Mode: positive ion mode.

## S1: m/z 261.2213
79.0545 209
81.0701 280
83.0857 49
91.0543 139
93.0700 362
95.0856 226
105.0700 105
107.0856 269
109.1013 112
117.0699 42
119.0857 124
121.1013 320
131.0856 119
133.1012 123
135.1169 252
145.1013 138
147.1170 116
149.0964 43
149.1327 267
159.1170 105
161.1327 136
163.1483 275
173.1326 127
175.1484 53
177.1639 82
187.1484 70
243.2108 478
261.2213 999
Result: Composition C18H29O+; not identified further. RT = 12.9 min.
Fragment ions: 79.0545 = C6H7+ | 81.0701 = C6H9+ | 83.0857 = C6H11+ | 91.0543 = C7H7+ | 93.0700 = C7H9+ | 95.0856 = C7H11+ | 105.0700 = C8H9+ | 107.0856 = C8H11+ | 109.1013 = C8H13+ | 117.0699 = C9H9+ | 119.0857 = C9H11+ | 121.1013 = C9H13+ | 131.0856 = C10H11+ | 133.1012 = C10H13+ | 135.1169 = C10H15+ | 145.1013 = C11H13+ | 147.1170 = C11H15+ | 149.0964 = C10H13O+ | 149.1327 = C11H17+ | 159.1170 = C12H15+ | 161.1327 = C12H17+ | 163.1483 = C12H19+ (C6H10O lost) | 173.1326 = C13H17+ (C5H12O lost) | 175.1484 = C13H19+ (C5H10O lost) | 177.1639 = C13H21+ (C5H8O lost) | 187.1484 = C14H19+ (C4H10O lost) | 243.2108 = C18H27+ (H2O lost) | 261.2213 = C18H29O+ (precursor)

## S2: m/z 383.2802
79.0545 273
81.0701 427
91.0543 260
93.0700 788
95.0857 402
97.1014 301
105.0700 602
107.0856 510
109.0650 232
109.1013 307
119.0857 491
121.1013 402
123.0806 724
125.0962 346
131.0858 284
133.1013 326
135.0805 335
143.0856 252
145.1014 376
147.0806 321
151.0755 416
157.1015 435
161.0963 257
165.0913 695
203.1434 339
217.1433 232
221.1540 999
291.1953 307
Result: Tentative composition C22H39O5+. Another ion of the same compound would help confirm this. RT = 13.0 min.
Fragment ions: 79.0545 = C6H7+ | 81.0701 = C6H9+ | 91.0543 = C7H7+ | 93.0700 = C7H9+ | 95.0857 = C7H11+ | 97.1014 = C7H13+ | 105.0700 = C8H9+ | 107.0856 = C8H11+ | 109.0650 = C7H9O+ | 109.1013 = C8H13+ | 119.0857 = C9H11+ | 121.1013 = C9H13+ | 123.0806 = C8H11O+ | 125.0962 = C8H13O+ | 131.0858 = C10H11+ | 133.1013 = C10H13+ | 135.0805 = C9H11O+ | 143.0856 = C11H11+ | 145.1014 = C11H13+ | 147.0806 = C10H11O+ | 151.0755 = C9H11O2+ | 157.1015 = C12H13+ | 161.0963 = C11H13O+ | 165.0913 = C10H13O2+ | 203.1434 = C14H19O+ | 217.1433 = C11H21O4+ | 221.1540 = C14H21O2+

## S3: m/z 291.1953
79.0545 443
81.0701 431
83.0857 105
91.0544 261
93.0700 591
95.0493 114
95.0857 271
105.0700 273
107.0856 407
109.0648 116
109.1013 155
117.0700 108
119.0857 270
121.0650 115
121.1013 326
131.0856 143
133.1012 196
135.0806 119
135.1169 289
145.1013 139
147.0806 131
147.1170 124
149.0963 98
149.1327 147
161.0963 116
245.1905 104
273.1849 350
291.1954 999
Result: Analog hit: FA 18:4+1O | CCC=CCC1C(=O)C=CC1CCCCCCCC(=O)O | [M+H-H2O]+ | delta +15.9949 | +O. That gives C18H27O3+. Reads as an extra oxygen (hydroxylated or oxidized form). Treat the relationship as a lead only. Possibly an in-source product of S2. RT = 13.0 min.
Fragment ions: 79.0545 = C6H7+ | 81.0701 = C6H9+ | 91.0544 = C7H7+ | 93.0700 = C7H9+ | 95.0493 = C6H7O+ | 95.0857 = C7H11+ | 105.0700 = C8H9+ | 107.0856 = C8H11+ | 109.0648 = C7H9O+ | 109.1013 = C8H13+ | 117.0700 = C9H9+ | 119.0857 = C9H11+ | 121.0650 = C8H9O+ | 121.1013 = C9H13+ | 131.0856 = C10H11+ | 133.1012 = C10H13+ | 135.0806 = C9H11O+ | 135.1169 = C10H15+ | 145.1013 = C11H13+ | 147.0806 = C10H11O+ | 147.1170 = C11H15+ | 149.0963 = C10H13O+ | 149.1327 = C11H17+ | 161.0963 = C11H13O+ | 273.1849 = C18H25O2+ (H2O lost) | 291.1954 = C18H27O3+ (precursor)

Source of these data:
Species named by the depositors: Solanum lycopersicum
Acquired on: Q Exactive
Preparation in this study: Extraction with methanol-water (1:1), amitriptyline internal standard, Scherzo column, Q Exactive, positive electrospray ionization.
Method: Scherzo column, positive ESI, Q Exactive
Extract: methanol-water (1:1)
Dataset: Tomato Endophyte Positive Mode
Repository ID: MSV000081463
